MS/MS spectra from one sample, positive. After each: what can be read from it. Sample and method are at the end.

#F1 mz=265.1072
203.1067 | 100% (C13H15O2+ (CH2O3 lost));
139.0390 | 96% (C7H7O3+ (C7H10O2 lost));
265.1071 | 72% (precursor);
247.0965 | 38% (C14H15O4+ (H2O lost));
83.0491 | 24% (C5H7O+ (C9H10O4 lost));
135.0441 | 11% (C8H7O2+ (C6H10O3 lost));
219.1015 | 11% (C13H15O3+ (CH2O2 lost));
191.1067 | 10% (C12H15O2+ (C2H2O3 lost));
204.1100 | 7%;
168.0781 | 7%;
188.0832 | 7%;
159.0804 | 6% (C11H11O+ (C3H6O4 lost));
177.0911 | 5% (C11H13O2+ (C3H4O3 lost));
131.0856 | 4% (C10H11+ (C4H6O5 lost))
Interpretation: The ion is C14H17O5+. tR 6.0 min.

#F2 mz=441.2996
441.3020 | 100% (precursor);
271.1694 | 54% (C18H23O2+ (C10H18O2 lost));
69.0700 | 54% (C5H9+);
81.0699 | 49% (C6H9+);
95.0856 | 39% (C7H11+);
123.1168 | 33% (C9H15+);
423.2937 | 32%;
83.0855 | 29% (C6H11+);
71.0492 | 24% (C4H7O+);
109.1012 | 21% (C8H13+);
405.2817 | 21%;
137.0599 | 21% (C8H9O2+);
149.0598 | 20% (C9H9O2+);
107.0856 | 19% (C8H11+)
Interpretation: The ion is C28H41O4+. tR 6.0 min.

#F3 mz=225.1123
135.0441 | 100% (C8H7O2+ (C4H10O2 lost));
184.0967 | 57%;
133.0648 | 33% (C9H9O+ (C3H8O3 lost));
225.1117 | 26% (precursor);
161.0961 | 18% (C11H13O+ (CH2O2 + H2O lost));
171.0804 | 16% (C12H11O+ (3 H2O lost));
207.1020 | 14% (C12H15O3+ (H2O lost));
145.0648 | 13% (C10H9O+ (C2H8O3 lost));
189.0911 | 12% (C12H13O2+ (2 H2O lost));
183.1017 | 11% (C10H15O3+ (C2H2O lost));
139.0754 | 11% (C8H11O2+ (C4H6O2 lost));
113.0597 | 10% (C6H9O2+ (C6H8O2 lost));
167.0702 | 7% (C9H11O3+ (C3H6O lost));
147.0805 | 6% (C10H11O+ (C2H6O3 lost))
Interpretation: C12H17O4+; most likely C12H16O4 as [M+H]+. No structure assigned. tR 6.0 min.

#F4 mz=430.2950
214.1074 | 100% (C10H16NO4+);
412.2847 | 81% (C26H38NO3+ (H2O lost));
170.1176 | 29% (C9H16NO2+ (piece *c1c(O)c(C(C)CC)n(C)c1O));
182.1177 | 25% (C10H16NO2+);
413.2906 | 17%;
394.2742 | 17% (C26H36NO2+ (2 H2O lost));
430.2956 | 14% (precursor);
340.2269 | 12% (C22H30NO2+ (C4H10O2 lost));
358.2377 | 12% (C22H32NO3+ (piece *C1C=CC2CC(C)CC(C)C2C1C(=O)c1c(O)c(C(C)CC)n(C)c1O));
161.1325 | 10% (C12H17+);
253.1952 | 8%;
316.2270 | 7% (C20H30NO2+ (C6H10O2 lost));
215.1108 | 7%;
196.0966 | 6% (C10H14NO3+ (piece *C(=O)c1c(O)c(C(C)CC)n(C)c1O))
Interpretation: Level 2: C26H39NO4 | [M+H]+ | CCC(C)c1c(O)c(C(=O)C2C3C(C)CC(C)CC3C=CC2C2(C)OC2C)c(O)n1C. tR 6.1 min.

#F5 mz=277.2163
277.2162 | 100% (precursor);
81.0699 | 21% (C6H9+ (C12H20O2 lost));
93.0699 | 20% (C7H9+ (C11H20O2 lost));
217.1951 | 18% (C16H25+ (C2H4O2 lost));
121.1012 | 16% (C9H13+ (C9H16O2 lost));
67.0544 | 16% (C5H7+);
207.1380 | 16% (C13H19O2+ (C5H10 lost));
147.1168 | 15% (C11H15+ (C7H14O2 lost));
123.1168 | 15% (C9H15+ (C9H14O2 lost));
107.0855 | 14% (C8H11+ (C10H18O2 lost));
259.2056 | 14% (C18H27O+ (H2O lost));
95.0855 | 13% (C7H11+ (C11H18O2 lost));
133.1012 | 13% (C10H13+ (C8H16O2 lost));
241.1950 | 12% (C18H25+ (2 H2O lost))
Interpretation: The ion is C18H29O2+. Likely class: Fatty Acyls. tR 6.1 min.

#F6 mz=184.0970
184.0966 | 100% (precursor);
139.0754 | 36% (C8H11O2+ (CH3NO lost));
125.0597 | 27% (C7H9O2+ (C2H5NO lost));
167.0703 | 22% (C9H11O3+ (NH3 lost));
166.0858 | 10% (C9H12NO2+ (H2O lost));
157.0860 | 5% (C8H13O3+ (HCN lost));
81.0699 | 4% (C6H9+ (C3H5NO3 lost));
142.0499 | 4% (C6H8NO3+ (C3H6 lost));
123.0441 | 4% (C7H7O2+ (C2H7NO lost));
97.0648 | 4% (C6H9O+ (C3H5NO2 lost));
111.0440 | 4% (C6H7O2+ (C3H7NO lost));
165.0910 | 4%;
142.0863 | 4% (C7H12NO2+ (C2H2O lost));
93.0699 | 3% (C7H9+ (C2H5NO3 lost))
Interpretation: The ion is C9H14NO3+. tR 6.1 min.

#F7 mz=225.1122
135.0440 | 100% (C8H7O2+ (C4H10O2 lost));
184.0966 | 50%;
133.0648 | 33% (C9H9O+ (C3H8O3 lost));
225.1116 | 28% (precursor);
161.0961 | 17% (C11H13O+ (CH2O2 + H2O lost));
171.0804 | 15% (C12H11O+ (3 H2O lost));
189.0912 | 12% (C12H13O2+ (2 H2O lost));
207.1020 | 12% (C12H15O3+ (H2O lost));
113.0597 | 12% (C6H9O2+ (C6H8O2 lost));
145.0648 | 11% (C10H9O+ (C2H8O3 lost));
183.1017 | 10% (C10H15O3+ (C2H2O lost));
139.0753 | 9% (C8H11O2+ (C4H6O2 lost));
167.0702 | 6% (C9H11O3+ (C3H6O lost));
206.0893 | 6%
Interpretation: C12H17O4+; most likely C12H16O4 as [M+H]+. No structure assigned. tR 6.2 min.

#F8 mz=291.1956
137.0597 | 100% (C8H9O2+ (C10H18O lost));
109.0648 | 75% (C7H9O+ (C11H18O2 lost));
291.1956 | 48% (precursor);
163.1117 | 38% (C11H15O+ (C7H12O2 lost));
93.0699 | 35% (C7H9+ (C11H18O3 lost));
81.0699 | 23% (C6H9+);
79.0543 | 21% (C6H7+);
217.1950 | 20% (C16H25+ (C2H2O3 lost));
107.0855 | 20% (C8H11+ (C10H16O3 lost));
121.1012 | 18% (C9H13+ (C9H14O3 lost));
135.1168 | 16% (C10H15+ (C8H12O3 lost));
259.2057 | 14%;
145.1011 | 14% (C11H13+ (C7H14O3 lost));
119.0855 | 14% (C9H11+ (C9H16O3 lost))
Interpretation: The ion is C18H27O3+. tR 6.2 min.

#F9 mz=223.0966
205.0859 | 100% (C12H13O3+ (H2O lost));
149.0597 | 72% (C9H9O2+ (C3H6O2 lost));
187.0753 | 28% (C12H11O2+ (2 H2O lost));
135.0441 | 17% (C8H7O2+ (C4H8O2 lost));
223.0961 | 14% (precursor);
145.0648 | 13% (C10H9O+ (C2H6O3 lost));
159.0804 | 11% (C11H11O+ (CH2O2 + H2O lost));
75.0441 | 10% (C3H7O2+ (C9H8O2 lost));
181.0858 | 9% (C10H13O3+ (C2H2O lost));
147.0441 | 8% (C9H7O2+ (C3H8O2 lost));
183.1015 | 7%;
206.0894 | 7%;
150.0631 | 7%;
107.0491 | 5% (C7H7O+ (C5H8O3 lost))
Interpretation: C12H15O4+; most likely C12H14O4 as [M+H]+. No structure assigned. tR 6.2 min.

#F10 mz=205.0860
205.0859 | 100% (precursor);
187.0753 | 42% (C12H11O2+ (H2O lost));
159.0804 | 19% (C11H11O+ (CH2O2 lost));
145.0648 | 17% (C10H9O+ (C2H4O2 lost));
147.0440 | 11% (C9H7O2+ (C3H6O lost));
135.0440 | 8% (C8H7O2+ (C4H6O lost));
131.0856 | 6% (C10H11+ (C2H2O3 lost));
161.0596 | 6% (C10H9O2+ (C2H4O lost));
107.0491 | 5% (C7H7O+ (C5H6O2 lost));
163.0753 | 4% (C10H11O2+ (C2H2O lost));
169.0643 | 4% (C12H9O+ (2 H2O lost));
188.0341 | 4%;
119.0492 | 3% (C8H7O+ (C4H6O2 lost));
144.0569 | 3%
Interpretation: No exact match. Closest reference: 8-hydroxy-3-(4-oxopentyl)-3,4-dihydroisochromen-1-one, CC(=O)CCCC1Cc2cccc(O)c2C(=O)O1 ([M+H-H2O]+ 231.1016), shifted by -26.0157 (-C2H2). 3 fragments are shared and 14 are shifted. Ion formula C12H13O3+. The scaffold is a hypothesis. Co-elutes with F9, which gives this ion as a fragment: possibly formed in the source. tR 6.2 min.

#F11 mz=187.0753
187.0753 | 100% (precursor);
159.0804 | 41% (C11H11O+ (CO lost));
145.0648 | 16% (C10H9O+ (C2H2O lost));
131.0856 | 10% (C10H11+ (C2O2 lost));
144.0569 | 6% (C10H8O+•);
57.0702 | 5%;
169.0645 | 5% (C12H9O+ (H2O lost));
141.0699 | 5% (C11H9+ (CH2O2 lost));
102.0914 | 4%;
102.0550 | 4%;
160.0841 | 3%;
88.0215 | 3%;
85.0284 | 3% (C4H5O2+ (C8H6 lost));
147.0803 | 2%
Interpretation: The ion is C12H11O2+. Co-elutes with F9, which gives this ion as a fragment: possibly formed in the source. tR 6.2 min.

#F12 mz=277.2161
81.0699 | 100% (C6H9+ (C12H20O2 lost));
95.0855 | 76% (C7H11+ (C11H18O2 lost));
67.0543 | 75% (C5H7+);
218.1984 | 59%;
93.0699 | 57% (C7H9+ (C11H20O2 lost));
123.1167 | 44% (C9H15+ (C9H14O2 lost));
260.2090 | 43%;
208.1413 | 41%;
109.1012 | 40% (C8H13+ (C10H16O2 lost));
242.1984 | 39%;
121.1011 | 37% (C9H13+ (C9H16O2 lost));
148.1201 | 36%;
107.0855 | 35% (C8H11+ (C10H18O2 lost));
122.1044 | 34%
Interpretation: The ion is C18H29O2+. tR 6.2 min.

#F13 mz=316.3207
316.3209 | 100% (precursor);
106.0863 | 5%;
88.0757 | 5%;
298.3104 | 4% (C19H40NO+ (H2O lost));
70.0652 | 2%;
102.0914 | 1%;
57.0702 | 1% (C4H9+);
71.0856 | 1% (C5H11+);
85.1012 | 1% (C6H13+)
Interpretation: The ion is C19H42NO2+. tR 6.2 min.

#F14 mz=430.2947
214.1074 | 100% (C10H16NO4+);
412.2841 | 81% (C26H38NO3+ (H2O lost));
271.2057 | 32%;
170.1176 | 29% (C9H16NO2+);
182.1176 | 27% (C10H16NO2+);
413.2931 | 20%;
394.2738 | 16% (C26H36NO2+ (2 H2O lost));
253.1951 | 16%;
369.2697 | 13%;
430.2951 | 12% (precursor);
358.2374 | 12% (C22H32NO3+ (C4H8O lost));
161.1324 | 11% (C12H17+);
340.2270 | 10% (C22H30NO2+ (C4H10O2 lost));
351.2590 | 10%
Interpretation: C26H39NO4, [M+H]+: CCC(C)c1c(O)c(C(=O)C2C3C(C)CC(C)CC3C=CC2C2(C)OC2C)c(O)n1C or an isomer (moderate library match). tR 6.3 min.

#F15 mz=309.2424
93.0699 | 100% (C7H9+);
81.0699 | 93% (C6H9+);
217.1950 | 83% (C16H25+ (C3H8O3 lost));
133.1012 | 73% (C10H13+ (C9H20O3 lost));
67.0544 | 63% (C5H7+);
121.1012 | 60% (C9H13+ (C10H20O3 lost));
95.0855 | 60% (C7H11+);
119.0856 | 60% (C9H11+ (C10H22O3 lost));
259.2057 | 59% (C18H27O+ (CH6O2 lost));
107.0855 | 54% (C8H11+);
147.1168 | 53% (C11H15+ (C8H18O3 lost));
105.0699 | 52% (C8H9+);
291.2318 | 49% (C19H31O2+ (H2O lost));
69.0700 | 47% (C5H9+)
Interpretation: The ion is C19H33O3+. tR 6.3 min.

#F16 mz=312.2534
81.0700 | 100% (C6H9+);
277.2162 | 100% (C18H29O2+ (H2O + NH3 lost));
67.0544 | 90% (C5H7+);
123.1169 | 86% (C9H15+ (C9H19NO3 lost));
93.0700 | 66% (C7H9+);
107.0856 | 38% (C8H11+);
147.1169 | 38% (C11H15+ (C7H19NO3 lost));
121.1013 | 35% (C9H13+ (C9H21NO3 lost));
95.0856 | 35% (C7H11+);
217.1953 | 33% (C16H25+ (C2H9NO3 lost));
207.1381 | 31%;
163.1482 | 31% (C12H19+ (C6H15NO3 lost));
109.1013 | 27% (C8H13+);
133.1013 | 26% (C10H13+ (C8H21NO3 lost))
Interpretation: The ion is C18H34NO3+. tR 6.3 min.

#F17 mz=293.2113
137.0597 | 100% (C8H9O2+ (C10H20O lost));
109.0648 | 76% (C7H9O+ (C11H20O2 lost));
293.2111 | 48% (precursor);
165.1273 | 48% (C11H17O+ (C7H12O2 lost));
81.0699 | 23% (C6H9+);
95.0491 | 21% (C6H7O+ (C12H22O2 lost));
81.0335 | 20% (C5H5O+);
83.0855 | 19% (C6H11+);
275.2005 | 16% (C18H27O2+ (H2O lost));
138.0631 | 12%;
67.0543 | 12% (C5H7+);
79.0542 | 12% (C6H7+);
107.0855 | 11% (C8H11+ (C10H18O3 lost));
93.0699 | 10% (C7H9+)
Interpretation: The ion is C18H29O3+. tR 6.3 min.

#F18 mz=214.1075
172.0969 | 100% (C8H14NO3+ (C2H2O lost));
214.1077 | 30% (precursor);
57.0702 | 10% (C4H9+ (C6H7NO4 lost));
85.0648 | 7% (C5H9O+ (C5H7NO3 lost));
86.0964 | 6% (C5H12N+ (C5H4O4 lost));
173.1004 | 5%
Interpretation: The ion is C10H16NO4+. tR 6.3 min.

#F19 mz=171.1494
171.1492 | 100% (precursor);
89.0710 | 59% (C3H9N2O+ (C6H10 lost));
143.0856 | 46%;
72.0444 | 31% (C3H6NO+ (C6H13N lost));
130.0500 | 14%;
128.0621 | 9%;
83.0855 | 9% (C6H11+ (C3H8N2O lost));
84.0444 | 8% (C4H6NO+ (C5H13N lost));
148.9770 | 5%;
153.0910 | 5%;
129.0704 | 4%;
144.0891 | 4%;
109.1012 | 4% (C8H13+ (CH6N2O lost));
55.0546 | 4% (C4H7+ (C5H12N2O lost))
Interpretation: C9H19N2O+; most likely C9H18N2O as [M+H]+. No structure assigned. tR 6.3 min.
Chance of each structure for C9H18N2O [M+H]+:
  0.14 3-Cyclohexyl-1,1-dimethylurea, CN(C)C(=O)NC1CCCCC1
  0.86 other

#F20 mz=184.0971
184.0966 | 100% (precursor);
139.0754 | 36% (C8H11O2+ (CH3NO lost));
125.0598 | 27% (C7H9O2+ (C2H5NO lost));
167.0703 | 23% (C9H11O3+ (NH3 lost));
81.0699 | 12% (C6H9+ (C3H5NO3 lost));
166.0858 | 9% (C9H12NO2+ (H2O lost));
147.1168 | 6%;
121.1012 | 6%;
123.1168 | 5%;
157.0860 | 5% (C8H13O3+ (HCN lost));
97.0648 | 5% (C6H9O+ (C3H5NO2 lost));
142.0497 | 5% (C6H8NO3+ (C3H6 lost));
142.0863 | 4% (C7H12NO2+ (C2H2O lost));
123.0441 | 4% (C7H7O2+ (C2H7NO lost))
Interpretation: The ion is C9H14NO3+. tR 6.3 min.

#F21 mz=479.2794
309.1848 | 100% (C21H25O2+ (C9H14O3 lost));
187.0754 | 62% (C12H11O2+);
69.0700 | 52% (C5H9+);
199.0754 | 30% (C13H11O2+);
211.0754 | 25% (C14H11O2+);
225.0909 | 16% (C15H13O2+);
307.1693 | 15% (C21H23O2+ (C9H16O3 lost));
310.1881 | 13%;
461.2686 | 10% (C30H37O4+ (H2O lost));
81.0699 | 10% (C6H9+);
212.0825 | 8%;
67.0544 | 8% (C5H7+);
479.2774 | 8% (precursor);
137.0598 | 8% (C8H9O2+)
Interpretation: Best ion formula, uncertain: C30H39O5+. tR 6.4 min.

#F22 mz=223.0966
149.0597 | 100% (C9H9O2+ (C3H6O2 lost));
205.0860 | 42% (C12H13O3+ (H2O lost));
135.0441 | 30% (C8H7O2+ (C4H8O2 lost));
187.0754 | 24% (C12H11O2+ (2 H2O lost));
145.0648 | 15% (C10H9O+ (C2H6O3 lost));
159.0805 | 10% (C11H11O+ (CH2O2 + H2O lost));
147.0441 | 9% (C9H7O2+ (C3H8O2 lost));
223.0962 | 9% (precursor);
75.0441 | 7% (C3H7O2+ (C9H8O2 lost));
150.0631 | 7%
Interpretation: The ion is C12H15O4+. tR 6.4 min.

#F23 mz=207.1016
135.0440 | 100% (C8H7O2+ (C4H8O lost));
133.0648 | 33% (C9H9O+ (C3H6O2 lost));
161.0960 | 21% (C11H13O+ (CH2O2 lost));
171.0803 | 11% (C12H11O+ (2 H2O lost));
189.0912 | 10% (C12H13O2+ (H2O lost));
147.1168 | 9%;
145.0648 | 9% (C10H9O+ (C2H6O2 lost));
84.9597 | 9%;
207.1022 | 8% (precursor);
147.0804 | 6% (C10H11O+ (C2H4O2 lost));
143.0856 | 6% (C11H11+ (CH2O2 + H2O lost));
136.0474 | 5%;
189.1273 | 5%;
147.0440 | 4% (C9H7O2+ (C3H8O lost))
Interpretation: The ion is C12H15O3+. tR 6.4 min.

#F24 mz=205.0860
205.0860 | 100% (precursor);
187.0754 | 42% (C12H11O2+ (H2O lost));
159.0805 | 19% (C11H11O+ (CH2O2 lost));
145.0648 | 19% (C10H9O+ (C2H4O2 lost));
147.0441 | 11% (C9H7O2+ (C3H6O lost));
135.0441 | 9% (C8H7O2+ (C4H6O lost));
131.0856 | 6% (C10H11+ (C2H2O3 lost));
161.0597 | 6% (C10H9O2+ (C2H4O lost));
107.0491 | 5% (C7H7O+ (C5H6O2 lost));
163.0754 | 5% (C10H11O2+ (C2H2O lost));
188.0342 | 4%;
121.1012 | 4%;
119.0492 | 4% (C8H7O+ (C4H6O2 lost));
169.0647 | 4% (C12H9O+ (2 H2O lost))
Interpretation: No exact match. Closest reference: 8-hydroxy-3-(4-oxopentyl)-3,4-dihydroisochromen-1-one, CC(=O)CCCC1Cc2cccc(O)c2C(=O)O1 ([M+H-H2O]+ 231.1016), shifted by -26.0157 (-C2H2). 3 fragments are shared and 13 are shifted. That gives C12H13O3+. The link is tentative. Possibly an in-source product of F22. tR 6.4 min.

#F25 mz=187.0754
187.0754 | 100% (precursor);
159.0804 | 44% (C11H11O+ (CO lost));
145.0648 | 20% (C10H9O+ (C2H2O lost));
131.0856 | 10% (C10H11+ (C2O2 lost));
144.0569 | 6% (C10H8O+•);
57.0702 | 6%;
102.0914 | 5%;
102.0550 | 5%;
141.0699 | 5% (C11H9+ (CH2O2 lost));
169.0647 | 4% (C12H9O+ (H2O lost));
88.0216 | 4%;
160.0840 | 4%;
147.0442 | 3% (C9H7O2+ (C3H4 lost));
85.0284 | 3% (C4H5O2+ (C8H6 lost))
Interpretation: The ion is C12H11O2+. tR 6.4 min.

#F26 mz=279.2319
81.0699 | 100% (C6H9+ (C12H22O2 lost));
95.0855 | 99% (C7H11+ (C11H20O2 lost));
67.0544 | 72% (C5H7+);
279.2318 | 44% (precursor);
109.1012 | 39% (C8H13+ (C10H18O2 lost));
123.1168 | 20% (C9H15+ (C9H16O2 lost));
135.1169 | 17% (C10H15+ (C8H16O2 lost));
137.1325 | 17% (C10H17+ (C8H14O2 lost));
93.0699 | 16% (C7H9+ (C11H22O2 lost));
121.1011 | 14% (C9H13+ (C9H18O2 lost));
107.0855 | 13% (C8H11+ (C10H20O2 lost));
159.1168 | 12%;
69.0700 | 12% (C5H9+);
173.1325 | 11%
Interpretation: The ion is C18H31O2+. Likely class: Fatty Acyls. tR 6.4 min.

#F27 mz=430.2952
214.1074 | 100% (C10H16NO4+);
412.2845 | 94% (C26H38NO3+ (H2O lost));
170.1176 | 30% (C9H16NO2+ (piece *c1c(O)c(C(C)CC)n(C)c1O));
182.1176 | 19% (C10H16NO2+);
413.2879 | 17%;
394.2739 | 16% (C26H36NO2+ (2 H2O lost));
430.2947 | 15% (precursor);
358.2375 | 14% (C22H32NO3+ (piece *C1C=CC2CC(C)CC(C)C2C1C(=O)c1c(O)c(C(C)CC)n(C)c1O));
161.1325 | 12% (C12H17+);
340.2268 | 12% (C22H30NO2+ (C4H10O2 lost));
316.2269 | 8% (C20H30NO2+ (C6H10O2 lost));
163.1482 | 8% (C12H19+);
196.0968 | 7% (C10H14NO3+ (piece *C(=O)c1c(O)c(C(C)CC)n(C)c1O));
388.2844 | 6% (C24H38NO3+ (C2H2O lost))
Interpretation: Level 2: C26H39NO4 | [M+H]+ | CCC(C)c1c(O)c(C(=O)C2C3C(C)CC(C)CC3C=CC2C2(C)OC2C)c(O)n1C Regioisomers cannot be ruled out by MS2. tR 6.4 min.

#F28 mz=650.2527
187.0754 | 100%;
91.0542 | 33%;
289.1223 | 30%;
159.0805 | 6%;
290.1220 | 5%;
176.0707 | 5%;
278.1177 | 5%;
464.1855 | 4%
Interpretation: No annotation. tR 6.4 min.

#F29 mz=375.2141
375.2140 | 100% (precursor);
315.1930 | 99% (C18H28NaO3+ (C2H4O2 lost));
335.1890 | 17%;
316.1964 | 12%;
317.1784 | 11%;
358.2050 | 4%
Interpretation: C20H32NaO5+; most likely C20H32O5 as [M+Na]+. No structure assigned. tR 6.4 min.

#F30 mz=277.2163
277.2162 | 100% (precursor);
93.0699 | 24% (C7H9+ (C11H20O2 lost));
81.0699 | 23% (C6H9+ (C12H20O2 lost));
217.1951 | 18% (C16H25+ (C2H4O2 lost));
121.1012 | 18% (C9H13+ (C9H16O2 lost));
67.0544 | 17% (C5H7+);
123.1168 | 17% (C9H15+ (C9H14O2 lost));
147.1169 | 16% (C11H15+ (C7H14O2 lost));
207.1380 | 15% (C13H19O2+ (C5H10 lost));
107.0855 | 15% (C8H11+ (C10H18O2 lost));
149.1325 | 15% (C11H17+ (C7H12O2 lost));
259.2057 | 14% (C18H27O+ (H2O lost));
95.0855 | 13% (C7H11+ (C11H18O2 lost));
133.1012 | 12% (C10H13+ (C8H16O2 lost))
Interpretation: The ion is C18H29O2+. Likely class: Fatty Acyls. tR 6.4 min.

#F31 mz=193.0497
147.0441 | 100% (C9H7O2+ (CH2O2 lost));
193.0498 | 34% (precursor);
151.0390 | 31% (C8H7O3+ (C2H2O lost));
174.0550 | 10%;
133.1013 | 5%;
148.0474 | 5%;
119.0492 | 5% (C8H7O+ (C2H2O3 lost))
Interpretation: C10H9O4+; most likely C10H8O4 as [M+H]+. No structure assigned. tR 6.4 min.

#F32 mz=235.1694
235.1692 | 100% (precursor);
179.1067 | 20% (C11H15O2+ (C4H8 lost));
57.0702 | 13% (C4H9+ (C11H14O2 lost));
217.0860 | 4%;
191.0701 | 1%;
180.1101 | 1%;
175.0756 | 1%;
189.0910 | 1%;
175.1118 | 1% (C12H15O+ (C3H8O lost));
123.0440 | 1% (C7H7O2+ (C8H16 lost))
Interpretation: C15H23O2+; most likely C15H22O2 as [M+H]+. No structure assigned. tR 6.5 min.
Chance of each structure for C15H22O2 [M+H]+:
  0.38 3,5-Ditert-butyl-4-hydroxybenzaldehyde, CC(C)(C)c1cc(C=O)cc(C(C)(C)C)c1O
  0.19 3,5-Di-tert-butylsalicylaldehyde, CC(C)(C)c1cc(C=O)c(O)c(C(C)(C)C)c1
  0.04 3,5-Di-tert-butylbenzoic acid, CC(C)(C)c1cc(C(=O)O)cc(C(C)(C)C)c1
  0.39 other

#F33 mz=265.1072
139.0390 | 100% (C7H7O3+ (C7H10O2 lost));
203.1067 | 95% (C13H15O2+ (CH2O3 lost));
265.1070 | 94% (precursor);
247.0964 | 41% (C14H15O4+ (H2O lost));
168.0781 | 31% (C9H12O3+•);
83.0491 | 23% (C5H7O+ (C9H10O4 lost));
135.0441 | 10% (C8H7O2+ (C6H10O3 lost));
219.1014 | 10% (C13H15O3+ (CH2O2 lost));
191.1067 | 10% (C12H15O2+ (C2H2O3 lost));
159.0804 | 8% (C11H11O+ (C3H6O4 lost));
204.1100 | 7%;
177.0910 | 7% (C11H13O2+ (C3H4O3 lost));
188.0830 | 6%;
81.0700 | 5% (C6H9+ (C8H8O5 lost))
Interpretation: The ion is C14H17O5+. tR 6.5 min.

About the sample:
Organism or sample type: Alternaria
Acquired on: Q Exactive
Material: fungal culture extract
Method: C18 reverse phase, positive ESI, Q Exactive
Time: 3 weeks
Extract: ethyl acetate
Dataset: Chemical and Genetic Fungal Diversity
Keywords: LCMS, ALTERNARIA
